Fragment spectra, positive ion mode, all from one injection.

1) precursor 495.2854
495.285:100 = C29H39N2O5+ (precursor)
477.274:60 = C29H37N2O4+ loss of H2O
166.050:31 = C8H8NO3+
275.103:28 = C14H15N2O4+
107.049:24 = C7H7O+
183.077:23 = C8H11N2O3+
165.066:21 = C8H9N2O2+
478.278:18
140.071:18 = C7H10NO2+
229.159:16 = C16H21O+
147.117:16 = C11H15+
109.101:16 = C8H13+
122.060:13 = C7H8NO+
105.070:13 = C8H9+
121.101:13 = C9H13+
184.060:12 = C8H10NO4+
139.086:11 = C7H11N2O+
493.269:11
145.066:10 = C10H9O+
157.099:10
279.174:9 = C20H23O+
79.054:9 = C6H7+
109.028:9 = C6H5O2+
123.044:9 = C7H7O2+
93.070:9 = C7H9+
91.054:9 = C7H7+
194.081:9 = C10H12NO3+
70.065:8 = C4H8N+
ID: Ion C29H39N2O5+, likely [M+H]+ of C29H38N2O5; structure open. Confidence 0.92. Eluted at 16.4 min.
Candidates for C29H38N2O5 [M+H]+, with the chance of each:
  Ikarugamycin epoxide, CCC1C(C)CC2C3CC4C=CC(O)=C5C(=O)NC(CCCNC(=O)C=CCC4C3C3OC3C12)C5=O 13%
  Xanthobaccin C, CCC1CC2CC3C4CC=CC(=O)NCCCC5NC(=O)C(=C5O)C(=O)C=CC4CC(=O)C3C2C1C 13%
  other 74%

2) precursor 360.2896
360.290:100 = C23H38NO2+ (precursor)
136.039:22 = C7H6NO2+
342.278:17 = C23H36NO+ loss of H2O
152.071:8 = C8H10NO2+
164.071:6 = C9H10NO2+ loss of C14H28
344.259:6 = C22H34NO2+ loss of CH4
110.061:6 = C6H8NO+
134.060:6 = C8H8NO+
150.055:6 = C8H8NO2+
160.075:5 = C10H10NO+
343.282:5
148.076:4 = C9H10NO+
123.068:4 = C7H9NO+•
147.068:4 = C9H9NO+•
136.076:4 = C8H10NO+
146.060:3 = C9H8NO+
122.060:2 = C7H8NO+
138.054:2 = C7H8NO2+
ID: Ion formula C23H38NO2+; adduct and structure open. Confidence 0.98. Eluted at 16.4 min.

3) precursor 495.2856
495.285:100 = C29H39N2O5+ (precursor)
477.274:55 = C29H37N2O4+ loss of H2O
166.050:27 = C8H8NO3+
183.077:25 = C8H11N2O3+
165.066:23 = C8H9N2O2+
107.049:22 = C7H7O+
275.102:21 = C14H15N2O4+
140.071:19 = C7H10NO2+
478.277:18
147.116:18 = C11H15+
109.101:17 = C8H13+
121.101:17 = C9H13+
229.159:15 = C16H21O+
122.060:13 = C7H8NO+
184.060:12 = C8H10NO4+
91.055:11 = C7H7+
139.087:11 = C7H11N2O+
157.099:11
123.045:10
119.085:10 = C9H11+
93.070:10 = C7H9+
105.069:9 = C8H9+
145.065:9 = C10H9O+
145.101:9 = C11H13+
213.164:9 = C16H21+
107.086:8 = C8H11+
459.264:8 = C29H35N2O3+ loss of 2 H2O
123.117:8 = C9H15+
ID: Ion C29H39N2O5+, likely [M+H]+ of C29H38N2O5; structure open. Confidence 0.91. Eluted at 16.4 min.
Candidates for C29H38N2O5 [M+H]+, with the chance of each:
  Ikarugamycin epoxide, CCC1C(C)CC2C3CC4C=CC(O)=C5C(=O)NC(CCCNC(=O)C=CCC4C3C3OC3C12)C5=O 13%
  Xanthobaccin C, CCC1CC2CC3C4CC=CC(=O)NCCCC5NC(=O)C(=C5O)C(=O)C=CC4CC(=O)C3C2C1C 13%
  other 74%

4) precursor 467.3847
116.071:100 = C5H10NO2+
86.096:35 = C5H12N+
70.065:18 = C4H8N+
352.322:7 = C22H42NO2+ loss of C5H9NO2
117.075:6
336.290:5 = C21H38NO2+ loss of C6H13NO2
324.327:5 = C21H42NO+ loss of C6H9NO3
ID: Ion C27H51N2O4+, likely [M+H]+ of C27H50N2O4; structure open. Class: Carboxylic acids and derivatives. Confidence 0.99. Eluted at 16.5 min.

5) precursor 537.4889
251.237:100 = C17H31O+
269.247:51 = C17H33O2+
233.226:26 = C17H29+
97.102:21 = C7H13+
135.118:21 = C10H15+
95.086:19 = C7H11+
121.101:18 = C9H13+
252.240:18
81.070:15 = C6H9+
109.101:14 = C8H13+
149.133:14 = C11H17+
83.085:13 = C6H11+
111.117:11 = C8H15+
139.113:11 = C9H15O+
270.253:10
153.127:10 = C10H17O+
107.086:9 = C8H11+
93.070:8 = C7H9+
137.132:7 = C10H17+
97.064:6 = C6H9O+
111.080:6 = C7H11O+
167.143:6 = C11H19O+
85.102:5 = C6H13+
ID: Ion formula C34H65O4+; adduct and structure open. Confidence 1.00. Eluted at 16.6 min.

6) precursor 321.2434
165.128:100 = C11H17O+ loss of C9H16O2
321.242:76 = C20H33O3+ (precursor)
109.065:30 = C7H9O+
95.049:13 = C6H7O+
166.131:10
95.086:7 = C7H11+
81.070:5 = C6H9+
289.215:4 = C19H29O2+ loss of CH4O
85.065:3
91.054:3
179.144:2
119.086:2
137.096:2
99.081:2
107.086:2
93.071:2
121.065:2
105.070:2
110.069:2
ID: Ion formula C20H33O3+; adduct and structure open. Confidence 0.99. Eluted at 16.6 min.
Candidates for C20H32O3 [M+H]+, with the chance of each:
  methyl (E)-9-(3-methyl-5-pentylfuran-2-yl)non-8-enoate, CCCCCc1cc(C)c(C=CCCCCCCC(=O)OC)o1 48%
  6-Oxocativic acid, CC1=CC(=O)C2C(C)(C)CCCC2(C)C1CCC(C)CC(=O)O 6%
  other 46%

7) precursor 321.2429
321.242:100 = C20H33O3+ (precursor)
165.127:62 = C11H17O+ loss of C9H16O2
109.065:52 = C7H9O+
95.086:11 = C7H11+
95.049:11 = C6H7O+
289.216:10 = C19H29O2+ loss of CH4O
81.070:8 = C6H9+
93.070:8 = C7H9+
166.132:7
91.055:6 = C7H7+
110.068:5
121.065:5 = C8H9O+
97.065:5 = C6H9O+
123.080:5 = C8H11O+ loss of C12H22O2
265.178:4
105.070:4 = C8H9+
79.054:4 = C6H7+
119.087:4
107.086:3 = C8H11+
109.102:3 = C8H13+
145.101:3 = C11H13+ loss of C9H20O3
135.080:2
131.086:2
137.095:2
85.065:2
133.102:2
121.102:2
83.085:2
ID: Ion C20H33O3+, likely [M+H]+ of C20H32O3; structure open. Confidence 0.82. Eluted at 16.7 min.

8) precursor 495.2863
495.284:100 = C29H39N2O5+ (precursor)
477.275:54 = C29H37N2O4+ loss of H2O
183.077:22 = C8H11N2O3+
166.050:21 = C8H8NO3+
107.049:16 = C7H7O+
275.103:15 = C14H15N2O4+
140.071:15 = C7H10NO2+
478.277:15
165.066:15 = C8H9N2O2+
229.159:12 = C16H21O+
147.117:11 = C11H15+
109.101:11 = C8H13+
123.045:10 = C7H7O2+
493.267:10
121.101:9 = C9H13+
459.264:9 = C29H35N2O3+ loss of 2 H2O
139.087:8 = C7H11N2O+
145.065:8 = C10H9O+
184.060:8 = C8H10NO4+
105.070:7 = C8H9+
279.174:6 = C20H23O+
122.059:6
187.146:6
204.103:6 = C12H14NO2+
133.102:6 = C10H13+
109.028:6 = C6H5O2+
79.054:6 = C6H7+
91.054:6 = C7H7+
ID: Ion C29H39N2O5+, likely [M+H]+ of C29H38N2O5; structure open. Confidence 0.90. Eluted at 16.7 min.
Candidates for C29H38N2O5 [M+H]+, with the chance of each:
  Ikarugamycin epoxide, CCC1C(C)CC2C3CC4C=CC(O)=C5C(=O)NC(CCCNC(=O)C=CCC4C3C3OC3C12)C5=O 13%
  Xanthobaccin C, CCC1CC2CC3C4CC=CC(=O)NCCCC5NC(=O)C(=C5O)C(=O)C=CC4CC(=O)C3C2C1C 13%
  other 74%

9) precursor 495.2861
495.285:100 = C29H39N2O5+ (precursor)
477.273:54 = C29H37N2O4+ loss of H2O
166.050:20 = C8H8NO3+
478.278:17
165.065:16 = C8H9N2O2+
183.077:14 = C8H11N2O3+
107.049:14 = C7H7O+
275.103:14 = C14H15N2O4+
229.159:14 = C16H21O+
140.070:13 = C7H10NO2+
147.117:12 = C11H15+
184.060:11 = C8H10NO4+
139.086:11 = C7H11N2O+
109.102:10 = C8H13+
122.059:9 = C7H8NO+
121.101:9 = C9H13+
459.262:9 = C29H35N2O3+ loss of 2 H2O
105.069:8 = C8H9+
109.028:8 = C6H5O2+
157.100:8
123.044:7 = C7H7O2+
70.065:7 = C4H8N+
279.174:7 = C20H23O+
253.193:6
143.085:6 = C11H11+
194.080:6 = C10H12NO3+
107.086:6 = C8H11+
145.064:6 = C10H9O+
ID: Ion C29H39N2O5+, likely [M+H]+ of C29H38N2O5; structure open. Confidence 0.91. Eluted at 16.7 min.
Candidates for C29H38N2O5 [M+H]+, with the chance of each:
  Ikarugamycin epoxide, CCC1C(C)CC2C3CC4C=CC(O)=C5C(=O)NC(CCCNC(=O)C=CCC4C3C3OC3C12)C5=O 13%
  Xanthobaccin C, CCC1CC2CC3C4CC=CC(=O)NCCCC5NC(=O)C(=C5O)C(=O)C=CC4CC(=O)C3C2C1C 13%
  other 74%

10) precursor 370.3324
86.096:100 = C5H12N+
132.102:98 = C6H14NO2+
116.070:18 = C5H10NO2+
370.330:11 = C22H44NO3+ (precursor)
133.105:8
70.065:6 = C4H8N+
324.327:5 = C21H42NO+ loss of CH2O2
87.100:5
368.316:5
95.086:3
81.069:2
ID: Ion C22H44NO3+, likely [M+H]+ of C22H43NO3; structure open. Confidence 0.97. Eluted at 16.7 min.
Candidates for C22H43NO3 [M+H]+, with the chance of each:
  Leu-C16:0, CCCCCCCCCCCCCCCC(=O)NC(CC(C)C)C(=O)O 30%
  N-Palmitoyl isoleucine, CCCCCCCCCCCCCCCC(=O)NC(C(=O)O)C(C)CC 9%
  other 61%

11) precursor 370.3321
86.096:100 = C5H12N+
132.102:83 = C6H14NO2+
116.070:12 = C5H10NO2+
370.330:8 = C22H44NO3+ (precursor)
133.105:5
70.065:5 = C4H8N+
324.326:4 = C21H42NO+ loss of CH2O2
87.100:4
368.314:4
95.086:3
81.070:2
69.070:2
109.102:2
85.101:2
72.082:2
ID: Ion C22H44NO3+, likely [M+H]+ of C22H43NO3; structure open. Class: Carboxylic acids and derivatives. Confidence 0.98. Eluted at 16.7 min.
Candidates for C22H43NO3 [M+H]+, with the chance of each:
  Leu-C16:0, CCCCCCCCCCCCCCCC(=O)NC(CC(C)C)C(=O)O 30%
  N-Palmitoyl isoleucine, CCCCCCCCCCCCCCCC(=O)NC(C(=O)O)C(C)CC 9%
  other 61%

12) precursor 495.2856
495.285:100 = C29H39N2O5+ (precursor)
477.273:59 = C29H37N2O4+ loss of H2O
183.077:28
478.279:19
166.050:18 = C8H8NO3+
275.104:15
147.117:15 = C11H15+
165.066:14 = C8H9N2O2+
107.049:13 = C7H7O+
140.072:12
109.101:11 = C8H13+
123.045:9 = C7H7O2+
229.158:9 = C16H21O+
121.101:8 = C9H13+
122.060:8 = C7H8NO+
93.070:7 = C7H9+
138.055:7 = C7H8NO2+
145.064:7 = C10H9O+
70.065:7 = C4H8N+
105.070:7 = C8H9+
184.061:6 = C8H10NO4+
493.270:6
213.162:6
139.087:6 = C7H11N2O+
133.102:6 = C10H13+
279.174:6 = C20H23O+
119.086:6 = C9H11+
107.086:5 = C8H11+
ID: Ion C29H39N2O5+, likely [M+H]+ of C29H38N2O5; structure open. Confidence 0.95. Eluted at 16.7 min.
Candidates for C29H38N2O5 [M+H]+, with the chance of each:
  Ikarugamycin epoxide, CCC1C(C)CC2C3CC4C=CC(O)=C5C(=O)NC(CCCNC(=O)C=CCC4C3C3OC3C12)C5=O 11%
  Xanthobaccin C, CCC1CC2CC3C4CC=CC(=O)NCCCC5NC(=O)C(=C5O)C(=O)C=CC4CC(=O)C3C2C1C 6%
  other 83%

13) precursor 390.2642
390.263:100 = C23H36NO4+ (precursor)
372.255:18 = C23H34NO3+ loss of H2O
344.259:17 = C22H34NO2+ loss of CH2O2
372.289:11
354.242:6 = C23H32NO2+ loss of 2 H2O
95.085:6 = C7H11+
164.071:5 = C9H10NO2+
373.258:5
178.085:4
138.056:4
152.070:4 = C8H10NO2+
81.070:3 = C6H9+
216.102:3 = C13H14NO2+ loss of C10H22O2
230.117:3 = C14H16NO2+ loss of C9H20O2
204.103:3
206.081:3 = C11H12NO3+ loss of C12H24O
190.087:3 = C11H12NO2+
ID: Ion formula C23H36NO4+; adduct and structure open. Confidence 0.99. Eluted at 16.7 min.

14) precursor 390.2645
390.263:100 = C23H36NO4+ (precursor)
372.254:16 = C23H34NO3+ loss of H2O
344.258:16 = C22H34NO2+ loss of CH2O2
354.243:5 = C23H32NO2+ loss of 2 H2O
373.258:5
95.086:4 = C7H11+
178.086:4 = C10H12NO2+
164.071:4 = C9H10NO2+
345.263:3
83.086:3 = C6H11+
146.060:3 = C9H8NO+
190.085:3 = C11H12NO2+
232.098:2 = C13H14NO3+ loss of C10H22O
206.083:2
191.093:2 = C11H13NO2+•
216.102:2 = C13H14NO2+ loss of C10H22O2
152.072:2
138.055:2 = C7H8NO2+
177.078:2 = C10H11NO2+•
81.070:2 = C6H9+
244.133:2 = C15H18NO2+ loss of C8H18O2
180.066:2 = C9H10NO3+
109.101:2 = C8H13+
ID: Ion formula C23H36NO4+; adduct and structure open. Confidence 0.99. Eluted at 16.8 min.

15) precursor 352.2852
292.263:100 = C19H34NO+ loss of C2H4O2
352.284:35 = C21H38NO3+ (precursor)
152.143:32 = C10H18N+
293.267:15
264.269:10 = C18H34N+ loss of C3H4O3
350.268:6
81.070:6 = C6H9+
95.086:5 = C7H11+
93.070:4
138.127:4
109.101:4
136.040:3
98.060:3
332.259:3
135.117:3
82.065:3
ID: Ion formula C21H38NO3+; adduct and structure open. Confidence 1.00. Eluted at 16.8 min.

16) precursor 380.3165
380.316:100 = C23H42NO3+ (precursor)
95.086:15 = C7H11+
378.298:14
334.311:12 = C22H40NO+ loss of CH2O2
280.264:9 = C18H34NO+ loss of C5H8O2
81.070:9 = C6H9+
93.070:7 = C7H9+
306.316:7 = C21H40N+ loss of C2H2O3
84.080:7 = C5H10N+
109.101:5 = C8H13+
79.054:5 = C6H7+
ID: Ion formula C23H42NO3+; adduct and structure open. Confidence 0.97. Eluted at 16.9 min.

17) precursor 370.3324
118.086:100 = C5H12NO2+
72.081:67 = C4H10N+
86.096:18 = C5H12N+
370.332:12 = C22H44NO3+ (precursor)
132.102:11 = C6H14NO2+
116.071:5 = C5H10NO2+
119.090:4
95.085:4
ID: Ion C22H44NO3+, likely [M+H]+ of C22H43NO3; structure open. Confidence 0.99. Eluted at 16.9 min.
Candidates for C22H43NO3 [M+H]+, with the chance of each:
  2-(heptadecanoylamino)pentanoic acid, CCCCCCCCCCCCCCCCC(=O)NC(CCC)C(=O)O 43%
  other 57%

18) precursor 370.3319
118.086:100 = C5H12NO2+
72.081:90 = C4H10N+
370.331:12 = C22H44NO3+ (precursor)
86.096:9 = C5H12N+
95.085:6 = C7H11+
324.326:5 = C21H42NO+ loss of CH2O2
132.102:5 = C6H14NO2+
85.102:4 = C6H13+
119.091:4
81.070:3
71.085:3
73.085:3
109.102:3
ID: Ion C22H44NO3+, likely [M+H]+ of C22H43NO3; structure open. Class: Carboxylic acids and derivatives. Confidence 0.99. Eluted at 16.9 min.
Candidates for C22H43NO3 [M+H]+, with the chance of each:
  2-(heptadecanoylamino)pentanoic acid, CCCCCCCCCCCCCCCCC(=O)NC(CCC)C(=O)O 43%
  other 57%

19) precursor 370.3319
118.086:100 = C5H12NO2+
72.080:87 = C4H10N+
370.331:11 = C22H44NO3+ (precursor)
95.086:6 = C7H11+
132.102:5 = C6H14NO2+
86.096:5 = C5H12N+
73.084:5
85.102:4 = C6H13+
81.070:4
324.328:3
ID: Ion C22H44NO3+, likely [M+H]+ of C22H43NO3; structure open. Class: Carboxylic acids and derivatives. Confidence 0.99. Eluted at 17.0 min.
Candidates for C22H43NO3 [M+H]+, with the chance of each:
  2-(heptadecanoylamino)pentanoic acid, CCCCCCCCCCCCCCCCC(=O)NC(CCC)C(=O)O 43%
  other 57%

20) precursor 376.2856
376.285:100 = C23H38NO3+ (precursor)
358.274:85 = C23H36NO2+ loss of H2O
136.039:29 = C7H6NO2+
359.278:21
164.071:12 = C9H10NO2+
246.149:9 = C15H20NO2+ loss of C8H18O
148.076:8 = C9H10NO+
152.070:8
260.165:8 = C16H22NO2+ loss of C7H16O
150.055:7 = C8H8NO2+
146.059:7 = C9H8NO+
95.086:6 = C7H11+
340.264:6 = C23H34NO+ loss of 2 H2O
274.179:6 = C17H24NO2+ loss of C6H14O
108.044:5
148.038:5 = C8H6NO2+
176.071:5 = C10H10NO2+
81.070:4 = C6H9+
134.059:4
160.076:4 = C10H10NO+
122.060:3 = C7H8NO+
ID: Level 3: related to *Nc1c(O)cccc1C(=O)O with * = one 10:1 alkyl chain, with +C6H12 (+84.0939 Da). 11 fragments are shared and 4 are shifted. Likely C23H37NO3, observed as [M+H]+. The link is tentative. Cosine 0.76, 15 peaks. Eluted at 17.0 min.

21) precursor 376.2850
376.284:100 = C23H38NO3+ (precursor)
358.274:79 = C23H36NO2+ loss of H2O
136.039:28 = C7H6NO2+
359.278:20
260.164:10 = C16H22NO2+ loss of C7H16O
164.071:9 = C9H10NO2+
152.070:9 = C8H10NO2+
246.148:7 = C15H20NO2+ loss of C8H18O
150.054:6 = C8H8NO2+
340.263:6 = C23H34NO+ loss of 2 H2O
274.179:6
148.075:5 = C9H10NO+
81.070:5 = C6H9+
108.045:4 = C6H6NO+
134.059:4 = C8H8NO+
95.086:4 = C7H11+
165.077:4
146.060:4 = C9H8NO+
232.134:4 = C14H18NO2+ loss of C9H20O
148.039:4 = C8H6NO2+
83.085:4 = C6H11+
123.068:3
176.070:3
162.092:3
160.075:3
118.065:3
162.055:3
288.197:3
ID: Ion C23H38NO3+, likely [M+H]+ of C23H37NO3; structure open. Class: Benzene and substituted derivatives. Confidence 0.93. Eluted at 17.0 min.
Candidates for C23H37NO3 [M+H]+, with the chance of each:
  CCCCCCC=CCCCCCCCCNc1c(O)cccc1C(=O)O (in silico) 13%
  CCCCCCC=CCCCCCCCCNc1cc(C(=O)O)ccc1O (in silico) 3%
  other 84%

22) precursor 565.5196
265.253:100 = C18H33O+
283.263:69 = C18H35O2+
95.086:23 = C7H11+
135.117:21 = C10H15+
97.101:19 = C7H13+
247.242:19 = C18H31+
121.102:18 = C9H13+
109.101:16 = C8H13+
266.255:15
81.070:12 = C6H9+
83.086:12 = C6H11+
284.265:12
149.132:11 = C11H17+
529.500:10 = C36H65O2+ loss of 2 H2O
163.148:9 = C12H19+
125.096:8 = C8H13O+
139.112:8 = C9H15O+
153.128:8 = C10H17O+
547.508:8 = C36H67O3+ loss of H2O
107.085:7
181.158:7 = C12H21O+
123.118:6
563.333:6
93.070:6
97.065:6
111.117:6 = C8H15+
185.154:5
128.071:5
ID: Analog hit: DG 36:2 | [M+H]+ | delta -56.0262 | -C3H4O. (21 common, 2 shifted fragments) Likely C36H68O4, observed as [M+H]+. The link is tentative. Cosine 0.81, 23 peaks. Eluted at 17.1 min.

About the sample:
Species: Pseudoalteromonas
MS platform: impact II
Preparation in this study: Ethyl acetate extraction of cultures (solid phase extraction C18 for Burkholderia); reverse phase C18 LC-MS on a Bruker impact II, positive electrospray; sulfadimethoxine internal standard.
Sample: material: bacterial culture from coral isolate; extract: fresh (wet) material
MassIVE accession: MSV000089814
